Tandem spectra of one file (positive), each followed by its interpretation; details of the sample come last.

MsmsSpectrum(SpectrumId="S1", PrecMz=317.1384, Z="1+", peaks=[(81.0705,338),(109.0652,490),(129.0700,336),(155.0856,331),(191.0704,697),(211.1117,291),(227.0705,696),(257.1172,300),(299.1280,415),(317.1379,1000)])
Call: Composition C18H21O5+; not identified further. Retention time: 4.0 min.
Fragment ions: m/z 81.0705 C6H9+; m/z 109.0652 C7H9O+; m/z 129.0700 C10H9+; m/z 155.0856 C12H11+; m/z 191.0704 C11H11O3+; m/z 211.1117 C15H15O+; m/z 227.0705 C14H11O3+; m/z 257.1172 C16H17O3+; m/z 299.1280 C18H19O4+; m/z 317.1379 precursor

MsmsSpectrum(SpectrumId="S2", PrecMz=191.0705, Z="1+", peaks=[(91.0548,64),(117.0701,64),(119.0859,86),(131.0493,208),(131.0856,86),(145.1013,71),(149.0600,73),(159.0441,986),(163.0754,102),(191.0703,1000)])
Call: Composition C11H11O3+; not identified further. Retention time: 4.0 min.
Fragment ions: m/z 91.0548 C7H7+; m/z 117.0701 C9H9+; m/z 119.0859 C9H11+; m/z 131.0493 C9H7O+; m/z 149.0600 C9H9O2+; m/z 159.0441 C10H7O2+; m/z 163.0754 C10H11O2+; m/z 191.0703 precursor

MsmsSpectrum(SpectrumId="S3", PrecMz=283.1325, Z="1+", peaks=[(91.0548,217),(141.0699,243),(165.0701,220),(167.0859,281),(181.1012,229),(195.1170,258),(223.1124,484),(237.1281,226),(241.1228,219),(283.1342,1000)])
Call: Composition C18H19O3+; not identified further. Retention time: 4.1 min.
Fragment ions: m/z 91.0548 C7H7+; m/z 141.0699 C11H9+; m/z 165.0701 C13H9+; m/z 167.0859 C13H11+; m/z 181.1012 C14H13+; m/z 195.1170 C15H15+; m/z 223.1124 C16H15O+; m/z 237.1281 C17H17O+; m/z 241.1228 C16H17O2+; m/z 283.1342 precursor

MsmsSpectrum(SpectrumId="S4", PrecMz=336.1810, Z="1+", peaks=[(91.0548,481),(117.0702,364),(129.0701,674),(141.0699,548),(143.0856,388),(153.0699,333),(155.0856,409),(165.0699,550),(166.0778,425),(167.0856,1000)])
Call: Best ion formula, uncertain: C18H26NO5+. Retention time: 4.1 min.
Fragment ions: m/z 91.0548 C7H7+; m/z 117.0702 C9H9+; m/z 129.0701 C10H9+; m/z 141.0699 C11H9+; m/z 143.0856 C11H11+; m/z 153.0699 C12H9+; m/z 155.0856 C12H11+; m/z 165.0699 C13H9+; m/z 166.0778 C13H10+•; m/z 167.0856 C13H11+

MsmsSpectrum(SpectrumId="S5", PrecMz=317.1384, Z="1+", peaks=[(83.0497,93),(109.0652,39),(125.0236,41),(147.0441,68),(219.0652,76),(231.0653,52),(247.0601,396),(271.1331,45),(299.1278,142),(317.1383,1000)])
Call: Composition C18H21O5+; not identified further. Retention time: 4.1 min.
Fragment ions: m/z 83.0497 C5H7O+; m/z 109.0652 C7H9O+; m/z 125.0236 C6H5O3+; m/z 147.0441 C9H7O2+; m/z 219.0652 C12H11O4+; m/z 231.0653 C13H11O4+; m/z 247.0601 C13H11O5+; m/z 271.1331 C17H19O3+; m/z 299.1278 C18H19O4+; m/z 317.1383 precursor

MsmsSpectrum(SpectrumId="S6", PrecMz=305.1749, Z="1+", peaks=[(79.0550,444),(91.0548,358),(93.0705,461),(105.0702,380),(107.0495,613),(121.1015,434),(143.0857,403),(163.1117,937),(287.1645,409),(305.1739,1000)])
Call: Composition C18H25O4+; not identified further. Retention time: 4.2 min.
Fragment ions: m/z 79.0550 C6H7+; m/z 91.0548 C7H7+; m/z 93.0705 C7H9+; m/z 105.0702 C8H9+; m/z 107.0495 C7H7O+; m/z 121.1015 C9H13+; m/z 143.0857 C11H11+; m/z 163.1117 C11H15O+; m/z 287.1645 C18H23O3+; m/z 305.1739 precursor

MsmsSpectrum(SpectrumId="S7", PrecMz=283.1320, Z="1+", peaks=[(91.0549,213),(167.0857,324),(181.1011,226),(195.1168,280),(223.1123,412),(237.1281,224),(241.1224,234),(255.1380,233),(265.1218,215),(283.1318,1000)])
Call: Composition C18H19O3+; not identified further. Retention time: 4.2 min.
Fragment ions: m/z 91.0549 C7H7+; m/z 167.0857 C13H11+; m/z 181.1011 C14H13+; m/z 195.1168 C15H15+; m/z 223.1123 C16H15O+; m/z 237.1281 C17H17O+; m/z 241.1224 C16H17O2+; m/z 255.1380 C17H19O2+; m/z 265.1218 C18H17O2+; m/z 283.1318 precursor

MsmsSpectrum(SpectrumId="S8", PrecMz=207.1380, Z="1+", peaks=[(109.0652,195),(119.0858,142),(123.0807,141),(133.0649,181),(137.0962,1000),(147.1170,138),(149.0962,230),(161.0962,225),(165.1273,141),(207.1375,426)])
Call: Composition C13H19O2+; not identified further. Retention time: 4.2 min.
Fragment ions: m/z 109.0652 C7H9O+; m/z 119.0858 C9H11+; m/z 123.0807 C8H11O+; m/z 133.0649 C9H9O+; m/z 137.0962 C9H13O+; m/z 147.1170 C11H15+; m/z 149.0962 C10H13O+; m/z 161.0962 C11H13O+; m/z 165.1273 C11H17O+; m/z 207.1375 precursor

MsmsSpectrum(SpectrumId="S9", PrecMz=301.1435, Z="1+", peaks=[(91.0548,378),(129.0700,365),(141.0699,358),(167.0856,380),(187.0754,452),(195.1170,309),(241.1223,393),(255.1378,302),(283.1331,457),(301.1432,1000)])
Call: Composition C18H21O4+; not identified further. Retention time: 4.2 min.
Fragment ions: m/z 91.0548 C7H7+; m/z 129.0700 C10H9+; m/z 141.0699 C11H9+; m/z 167.0856 C13H11+; m/z 187.0754 C12H11O2+; m/z 195.1170 C15H15+; m/z 241.1223 C16H17O2+; m/z 255.1378 C17H19O2+; m/z 283.1331 C18H19O3+; m/z 301.1432 precursor

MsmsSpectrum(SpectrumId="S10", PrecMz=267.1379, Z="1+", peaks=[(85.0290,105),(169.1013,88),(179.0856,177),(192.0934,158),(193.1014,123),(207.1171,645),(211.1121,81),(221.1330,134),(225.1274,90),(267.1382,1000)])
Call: Composition C18H19O2+; not identified further. Retention time: 4.2 min.
Fragment ions: m/z 85.0290 C4H5O2+; m/z 169.1013 C13H13+; m/z 179.0856 C14H11+; m/z 192.0934 C15H12+•; m/z 193.1014 C15H13+; m/z 207.1171 C16H15+; m/z 211.1121 C15H15O+; m/z 221.1330 C17H17+; m/z 225.1274 C16H17O+; m/z 267.1382 precursor

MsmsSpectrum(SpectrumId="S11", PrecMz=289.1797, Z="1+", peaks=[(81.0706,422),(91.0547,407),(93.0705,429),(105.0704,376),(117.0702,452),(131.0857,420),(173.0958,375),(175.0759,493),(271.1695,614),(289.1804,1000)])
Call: Composition C18H25O3+; not identified further. Retention time: 4.2 min.
Fragment ions: m/z 81.0706 C6H9+; m/z 91.0547 C7H7+; m/z 93.0705 C7H9+; m/z 105.0704 C8H9+; m/z 117.0702 C9H9+; m/z 131.0857 C10H11+; m/z 173.0958 C12H13O+; m/z 175.0759 C11H11O2+; m/z 271.1695 C18H23O2+; m/z 289.1804 precursor

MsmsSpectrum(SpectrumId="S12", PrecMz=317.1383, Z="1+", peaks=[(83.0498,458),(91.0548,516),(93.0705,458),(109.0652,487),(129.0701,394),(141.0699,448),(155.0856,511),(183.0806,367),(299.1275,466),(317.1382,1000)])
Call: Composition C18H21O5+; not identified further. Retention time: 4.2 min.
Fragment ions: m/z 83.0498 C5H7O+; m/z 91.0548 C7H7+; m/z 93.0705 C7H9+; m/z 109.0652 C7H9O+; m/z 129.0701 C10H9+; m/z 141.0699 C11H9+; m/z 155.0856 C12H11+; m/z 183.0806 C13H11O+; m/z 299.1275 C18H19O4+; m/z 317.1382 precursor

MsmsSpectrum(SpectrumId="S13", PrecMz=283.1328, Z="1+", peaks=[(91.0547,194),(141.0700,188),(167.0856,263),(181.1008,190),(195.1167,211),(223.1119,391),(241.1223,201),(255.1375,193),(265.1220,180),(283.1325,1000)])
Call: Composition C18H19O3+; not identified further. Retention time: 4.3 min.
Fragment ions: m/z 91.0547 C7H7+; m/z 141.0700 C11H9+; m/z 167.0856 C13H11+; m/z 181.1008 C14H13+; m/z 195.1167 C15H15+; m/z 223.1119 C16H15O+; m/z 241.1223 C16H17O2+; m/z 255.1375 C17H19O2+; m/z 265.1220 C18H17O2+; m/z 283.1325 precursor

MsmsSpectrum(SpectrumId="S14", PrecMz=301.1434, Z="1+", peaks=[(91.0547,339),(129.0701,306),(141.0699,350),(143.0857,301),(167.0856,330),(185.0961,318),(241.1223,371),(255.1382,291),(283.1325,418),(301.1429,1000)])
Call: Composition C18H21O4+; not identified further. Retention time: 4.3 min.
Fragment ions: m/z 91.0547 C7H7+; m/z 129.0701 C10H9+; m/z 141.0699 C11H9+; m/z 143.0857 C11H11+; m/z 167.0856 C13H11+; m/z 185.0961 C13H13O+; m/z 241.1223 C16H17O2+; m/z 255.1382 C17H19O2+; m/z 283.1325 C18H19O3+; m/z 301.1429 precursor

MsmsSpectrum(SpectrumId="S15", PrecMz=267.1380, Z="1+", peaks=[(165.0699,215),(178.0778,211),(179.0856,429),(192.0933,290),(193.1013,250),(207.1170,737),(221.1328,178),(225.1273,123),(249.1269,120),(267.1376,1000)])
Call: Composition C18H19O2+; not identified further. Retention time: 4.3 min.
Fragment ions: m/z 165.0699 C13H9+; m/z 178.0778 C14H10+•; m/z 179.0856 C14H11+; m/z 192.0933 C15H12+•; m/z 193.1013 C15H13+; m/z 207.1170 C16H15+; m/z 221.1328 C17H17+; m/z 225.1273 C16H17O+; m/z 249.1269 C18H17O+; m/z 267.1376 precursor

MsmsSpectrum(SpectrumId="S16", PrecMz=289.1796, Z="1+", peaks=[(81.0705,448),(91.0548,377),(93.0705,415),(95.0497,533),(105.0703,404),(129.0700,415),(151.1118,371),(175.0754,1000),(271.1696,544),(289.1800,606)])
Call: Composition C18H25O3+; not identified further. Retention time: 4.3 min.
Fragment ions: m/z 81.0705 C6H9+; m/z 91.0548 C7H7+; m/z 93.0705 C7H9+; m/z 95.0497 C6H7O+; m/z 105.0703 C8H9+; m/z 129.0700 C10H9+; m/z 151.1118 C10H15O+; m/z 175.0754 C11H11O2+; m/z 271.1696 C18H23O2+; m/z 289.1800 precursor

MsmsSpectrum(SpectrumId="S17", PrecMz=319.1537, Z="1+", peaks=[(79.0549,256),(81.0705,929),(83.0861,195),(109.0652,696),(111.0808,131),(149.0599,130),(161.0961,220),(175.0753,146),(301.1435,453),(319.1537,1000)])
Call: Composition C18H23O5+; not identified further. Retention time: 4.3 min.
Fragment ions: m/z 79.0549 C6H7+; m/z 81.0705 C6H9+; m/z 83.0861 C6H11+; m/z 109.0652 C7H9O+; m/z 111.0808 C7H11O+; m/z 149.0599 C9H9O2+; m/z 161.0961 C11H13O+; m/z 175.0753 C11H11O2+; m/z 301.1435 C18H21O4+; m/z 319.1537 precursor

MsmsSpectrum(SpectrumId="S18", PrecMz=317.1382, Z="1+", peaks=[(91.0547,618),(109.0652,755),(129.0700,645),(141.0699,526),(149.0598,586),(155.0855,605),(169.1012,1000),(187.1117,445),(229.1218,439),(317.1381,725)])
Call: Composition C18H21O5+; not identified further. Retention time: 4.4 min.
Fragment ions: m/z 91.0547 C7H7+; m/z 109.0652 C7H9O+; m/z 129.0700 C10H9+; m/z 141.0699 C11H9+; m/z 149.0598 C9H9O2+; m/z 155.0855 C12H11+; m/z 169.1012 C13H13+; m/z 187.1117 C13H15O+; m/z 229.1218 C15H17O2+; m/z 317.1381 precursor

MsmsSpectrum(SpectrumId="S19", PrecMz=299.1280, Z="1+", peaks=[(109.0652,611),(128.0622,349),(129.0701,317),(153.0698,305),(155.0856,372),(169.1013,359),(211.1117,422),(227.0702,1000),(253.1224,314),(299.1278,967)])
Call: Composition C18H19O4+; not identified further. Retention time: 4.4 min.
Fragment ions: m/z 109.0652 C7H9O+; m/z 128.0622 C10H8+•; m/z 129.0701 C10H9+; m/z 153.0698 C12H9+; m/z 155.0856 C12H11+; m/z 169.1013 C13H13+; m/z 211.1117 C15H15O+; m/z 227.0702 C14H11O3+; m/z 253.1224 C17H17O2+; m/z 299.1278 precursor

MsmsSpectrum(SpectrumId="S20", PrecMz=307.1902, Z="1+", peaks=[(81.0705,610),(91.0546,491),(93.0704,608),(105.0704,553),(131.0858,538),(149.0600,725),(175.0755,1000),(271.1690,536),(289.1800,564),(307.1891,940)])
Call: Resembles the [M+H]+ spectrum of 8-[3-oxo-2-[(E)-pent-2-enyl]cyclopenten-1-yl]octanoic acid (CCC=CCC1=C(CCCCCCCC(=O)O)CCC1=O, m/z 293.2111); the precursor differs by +O -H2. Formula C18H26O4, [M+H]+. Treat the relationship as a lead only. Retention time: 4.4 min.
Fragment ions: m/z 81.0705 C6H9+; m/z 91.0546 C7H7+; m/z 93.0704 C7H9+; m/z 105.0704 C8H9+; m/z 131.0858 C10H11+; m/z 149.0600 C9H9O2+; m/z 271.1690 C18H23O2+; m/z 289.1800 C18H25O3+; m/z 307.1891 precursor

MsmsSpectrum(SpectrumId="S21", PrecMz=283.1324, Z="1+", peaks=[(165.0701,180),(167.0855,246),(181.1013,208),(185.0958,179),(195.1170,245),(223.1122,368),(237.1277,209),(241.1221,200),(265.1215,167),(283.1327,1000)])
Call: Composition C18H19O3+; not identified further. Retention time: 4.4 min.
Fragment ions: m/z 165.0701 C13H9+; m/z 167.0855 C13H11+; m/z 181.1013 C14H13+; m/z 185.0958 C13H13O+; m/z 195.1170 C15H15+; m/z 223.1122 C16H15O+; m/z 237.1277 C17H17O+; m/z 241.1221 C16H17O2+; m/z 283.1327 precursor

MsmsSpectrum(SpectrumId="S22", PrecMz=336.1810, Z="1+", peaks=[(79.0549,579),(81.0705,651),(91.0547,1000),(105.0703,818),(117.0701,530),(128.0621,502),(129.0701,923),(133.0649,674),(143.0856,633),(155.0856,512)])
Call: C18H26NO5+; most likely C18H22O5 as [M+NH4]+. No structure assigned. Retention time: 4.4 min.
Fragment ions: m/z 79.0549 C6H7+; m/z 81.0705 C6H9+; m/z 91.0547 C7H7+; m/z 105.0703 C8H9+; m/z 117.0701 C9H9+; m/z 128.0621 C10H8+•; m/z 129.0701 C10H9+; m/z 133.0649 C9H9O+; m/z 143.0856 C11H11+; m/z 155.0856 C12H11+

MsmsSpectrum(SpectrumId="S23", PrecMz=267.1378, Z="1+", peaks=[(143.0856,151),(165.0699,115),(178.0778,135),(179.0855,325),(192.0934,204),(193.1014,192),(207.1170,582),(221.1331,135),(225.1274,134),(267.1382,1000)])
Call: Composition C18H19O2+; not identified further. Retention time: 4.4 min.
Fragment ions: m/z 143.0856 C11H11+; m/z 165.0699 C13H9+; m/z 178.0778 C14H10+•; m/z 179.0855 C14H11+; m/z 192.0934 C15H12+•; m/z 193.1014 C15H13+; m/z 207.1170 C16H15+; m/z 221.1331 C17H17+; m/z 225.1274 C16H17O+; m/z 267.1382 precursor

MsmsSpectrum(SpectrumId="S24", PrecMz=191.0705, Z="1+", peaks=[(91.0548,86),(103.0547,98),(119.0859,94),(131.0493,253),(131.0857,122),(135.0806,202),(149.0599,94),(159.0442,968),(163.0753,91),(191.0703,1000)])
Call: Composition C11H11O3+; not identified further. Retention time: 4.4 min.
Fragment ions: m/z 91.0548 C7H7+; m/z 103.0547 C8H7+; m/z 119.0859 C9H11+; m/z 131.0493 C9H7O+; m/z 135.0806 C9H11O+; m/z 149.0599 C9H9O2+; m/z 159.0442 C10H7O2+; m/z 163.0753 C10H11O2+; m/z 191.0703 precursor

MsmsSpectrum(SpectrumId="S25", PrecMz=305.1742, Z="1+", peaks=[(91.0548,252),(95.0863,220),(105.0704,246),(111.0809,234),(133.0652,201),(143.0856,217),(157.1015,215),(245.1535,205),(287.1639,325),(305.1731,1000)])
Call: Not annotated. Retention time: 4.4 min.

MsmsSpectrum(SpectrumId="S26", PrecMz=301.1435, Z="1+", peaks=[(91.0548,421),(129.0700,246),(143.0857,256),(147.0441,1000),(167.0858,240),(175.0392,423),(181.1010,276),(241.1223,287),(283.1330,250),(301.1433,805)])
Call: Composition C18H21O4+; not identified further. Retention time: 4.5 min.
Fragment ions: m/z 91.0548 C7H7+; m/z 129.0700 C10H9+; m/z 143.0857 C11H11+; m/z 147.0441 C9H7O2+; m/z 167.0858 C13H11+; m/z 175.0392 C10H7O3+; m/z 181.1010 C14H13+; m/z 241.1223 C16H17O2+; m/z 283.1330 C18H19O3+; m/z 301.1433 precursor

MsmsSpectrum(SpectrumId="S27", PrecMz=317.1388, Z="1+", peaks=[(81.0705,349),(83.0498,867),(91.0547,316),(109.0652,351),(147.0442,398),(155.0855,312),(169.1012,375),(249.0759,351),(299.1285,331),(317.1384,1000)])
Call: Composition C18H21O5+; not identified further. Retention time: 4.5 min.
Fragment ions: m/z 81.0705 C6H9+; m/z 83.0498 C5H7O+; m/z 91.0547 C7H7+; m/z 109.0652 C7H9O+; m/z 147.0442 C9H7O2+; m/z 155.0855 C12H11+; m/z 169.1012 C13H13+; m/z 249.0759 C13H13O5+; m/z 299.1285 C18H19O4+; m/z 317.1384 precursor

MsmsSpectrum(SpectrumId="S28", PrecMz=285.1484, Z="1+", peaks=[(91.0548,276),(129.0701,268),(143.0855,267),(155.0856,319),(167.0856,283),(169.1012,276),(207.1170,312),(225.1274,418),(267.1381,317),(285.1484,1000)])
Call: Composition C18H21O3+; not identified further. Retention time: 4.5 min.
Fragment ions: m/z 91.0548 C7H7+; m/z 129.0701 C10H9+; m/z 143.0855 C11H11+; m/z 155.0856 C12H11+; m/z 167.0856 C13H11+; m/z 169.1012 C13H13+; m/z 207.1170 C16H15+; m/z 225.1274 C16H17O+; m/z 267.1381 C18H19O2+; m/z 285.1484 precursor

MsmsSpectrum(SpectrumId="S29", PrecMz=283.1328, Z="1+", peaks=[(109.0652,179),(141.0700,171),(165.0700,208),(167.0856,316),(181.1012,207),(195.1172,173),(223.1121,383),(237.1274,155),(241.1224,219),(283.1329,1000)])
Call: Composition C18H19O3+; not identified further. Retention time: 4.5 min.
Fragment ions: m/z 109.0652 C7H9O+; m/z 141.0700 C11H9+; m/z 165.0700 C13H9+; m/z 167.0856 C13H11+; m/z 181.1012 C14H13+; m/z 195.1172 C15H15+; m/z 223.1121 C16H15O+; m/z 237.1274 C17H17O+; m/z 241.1224 C16H17O2+; m/z 283.1329 precursor

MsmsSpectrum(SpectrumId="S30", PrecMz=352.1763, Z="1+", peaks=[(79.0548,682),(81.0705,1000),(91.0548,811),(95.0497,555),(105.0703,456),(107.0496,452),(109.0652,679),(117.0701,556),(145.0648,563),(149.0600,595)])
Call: C18H26NO6+; most likely C18H22O6 as [M+NH4]+. No structure assigned. Retention time: 4.5 min.
Fragment ions: m/z 79.0548 C6H7+; m/z 81.0705 C6H9+; m/z 91.0548 C7H7+; m/z 95.0497 C6H7O+; m/z 105.0703 C8H9+; m/z 107.0496 C7H7O+; m/z 109.0652 C7H9O+; m/z 117.0701 C9H9+; m/z 145.0648 C10H9O+; m/z 149.0600 C9H9O2+

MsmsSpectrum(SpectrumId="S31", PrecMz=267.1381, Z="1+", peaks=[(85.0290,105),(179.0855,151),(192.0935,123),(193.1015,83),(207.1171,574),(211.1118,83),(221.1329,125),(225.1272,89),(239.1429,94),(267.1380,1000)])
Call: Composition C18H19O2+; not identified further. Retention time: 4.5 min.
Fragment ions: m/z 85.0290 C4H5O2+; m/z 179.0855 C14H11+; m/z 192.0935 C15H12+•; m/z 193.1015 C15H13+; m/z 207.1171 C16H15+; m/z 211.1118 C15H15O+; m/z 221.1329 C17H17+; m/z 225.1272 C16H17O+; m/z 239.1429 C17H19O+; m/z 267.1380 precursor

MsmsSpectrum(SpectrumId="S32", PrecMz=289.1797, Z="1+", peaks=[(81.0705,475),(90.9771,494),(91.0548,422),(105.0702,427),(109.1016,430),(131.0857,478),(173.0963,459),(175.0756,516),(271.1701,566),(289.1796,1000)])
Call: Composition C18H25O3+; not identified further. Retention time: 4.5 min.
Fragment ions: m/z 81.0705 C6H9+; m/z 91.0548 C7H7+; m/z 105.0702 C8H9+; m/z 109.1016 C8H13+; m/z 131.0857 C10H11+; m/z 173.0963 C12H13O+; m/z 175.0756 C11H11O2+; m/z 271.1701 C18H23O2+; m/z 289.1796 precursor

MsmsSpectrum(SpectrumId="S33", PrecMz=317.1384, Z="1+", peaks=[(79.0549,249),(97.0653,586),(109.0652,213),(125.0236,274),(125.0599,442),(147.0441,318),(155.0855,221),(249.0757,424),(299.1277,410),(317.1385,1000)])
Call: Composition C18H21O5+; not identified further. Retention time: 4.6 min.
Fragment ions: m/z 79.0549 C6H7+; m/z 97.0653 C6H9O+; m/z 109.0652 C7H9O+; m/z 125.0236 C6H5O3+; m/z 125.0599 C7H9O2+; m/z 147.0441 C9H7O2+; m/z 155.0855 C12H11+; m/z 249.0757 C13H13O5+; m/z 299.1277 C18H19O4+; m/z 317.1385 precursor

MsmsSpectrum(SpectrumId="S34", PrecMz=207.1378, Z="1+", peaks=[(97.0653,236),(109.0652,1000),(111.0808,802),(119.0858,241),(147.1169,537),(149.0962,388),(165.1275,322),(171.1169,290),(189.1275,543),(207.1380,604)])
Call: Composition C13H19O2+; not identified further. Retention time: 4.6 min.
Fragment ions: m/z 97.0653 C6H9O+; m/z 109.0652 C7H9O+; m/z 111.0808 C7H11O+; m/z 119.0858 C9H11+; m/z 147.1169 C11H15+; m/z 149.0962 C10H13O+; m/z 165.1275 C11H17O+; m/z 171.1169 C13H15+; m/z 189.1275 C13H17O+; m/z 207.1380 precursor
Ranked candidates for C13H18O2 [M+H]+: 4-Oxo-b-ionone, CC(=O)C=CC1=C(C)C(=O)CCC1(C)C: 6%; CC1=CCC2(O1)C(C)=CC(=O)CC2(C)C: 4%; 3,5,5-trimethyl-4-[(E)-3-oxobut-1-enyl]cyclohex-3-en-1-one, CC(=O)C=CC1=C(C)CC(=O)CC1(C)C: 4%; other: 86%

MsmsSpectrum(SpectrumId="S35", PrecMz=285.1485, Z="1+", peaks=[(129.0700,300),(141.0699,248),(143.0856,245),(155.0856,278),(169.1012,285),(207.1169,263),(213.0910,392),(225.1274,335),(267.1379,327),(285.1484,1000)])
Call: Composition C18H21O3+; not identified further. Retention time: 4.6 min.
Fragment ions: m/z 129.0700 C10H9+; m/z 141.0699 C11H9+; m/z 143.0856 C11H11+; m/z 155.0856 C12H11+; m/z 169.1012 C13H13+; m/z 207.1169 C16H15+; m/z 213.0910 C14H13O2+; m/z 225.1274 C16H17O+; m/z 267.1379 C18H19O2+; m/z 285.1484 precursor

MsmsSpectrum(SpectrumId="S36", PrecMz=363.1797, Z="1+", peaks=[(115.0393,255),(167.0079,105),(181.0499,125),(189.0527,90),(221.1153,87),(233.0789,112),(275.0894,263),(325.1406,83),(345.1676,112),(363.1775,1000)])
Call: C18H28NaO6+; most likely C18H28O6 as [M+Na]+. No structure assigned. Retention time: 4.6 min.
Fragment ions: m/z 115.0393 C5H7O3+; m/z 181.0499 C9H9O4+; m/z 189.0527 C9H10NaO3+; m/z 221.1153 C11H18NaO3+; m/z 233.0789 C11H14NaO4+; m/z 275.0894 C13H16NaO5+; m/z 345.1676 C18H26NaO5+; m/z 363.1775 precursor

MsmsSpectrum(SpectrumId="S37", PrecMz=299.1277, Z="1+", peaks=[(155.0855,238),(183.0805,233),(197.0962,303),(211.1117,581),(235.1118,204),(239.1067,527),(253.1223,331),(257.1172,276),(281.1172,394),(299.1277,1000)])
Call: Composition C18H19O4+; not identified further. Co-elutes with S33, which gives this ion as a fragment: possibly formed in the source. Retention time: 4.6 min.
Fragment ions: m/z 155.0855 C12H11+; m/z 183.0805 C13H11O+; m/z 197.0962 C14H13O+; m/z 211.1117 C15H15O+; m/z 235.1118 C17H15O+; m/z 239.1067 C16H15O2+; m/z 253.1223 C17H17O2+; m/z 257.1172 C16H17O3+; m/z 281.1172 C18H17O3+; m/z 299.1277 precursor

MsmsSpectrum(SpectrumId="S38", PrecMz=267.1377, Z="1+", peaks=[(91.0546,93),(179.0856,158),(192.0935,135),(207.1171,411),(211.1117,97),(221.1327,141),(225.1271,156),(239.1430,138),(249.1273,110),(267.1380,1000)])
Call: Composition C18H19O2+; not identified further. Retention time: 4.6 min.
Fragment ions: m/z 91.0546 C7H7+; m/z 179.0856 C14H11+; m/z 192.0935 C15H12+•; m/z 207.1171 C16H15+; m/z 211.1117 C15H15O+; m/z 221.1327 C17H17+; m/z 225.1271 C16H17O+; m/z 239.1430 C17H19O+; m/z 249.1273 C18H17O+; m/z 267.1380 precursor

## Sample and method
Organism: Stachytarpheta cayennensis
MS platform: Q Exactive
Latitude and longitude as deposited: 21.64 N, 158.07 W
Extract: methanol-water (4:1)
Material: plant
Method: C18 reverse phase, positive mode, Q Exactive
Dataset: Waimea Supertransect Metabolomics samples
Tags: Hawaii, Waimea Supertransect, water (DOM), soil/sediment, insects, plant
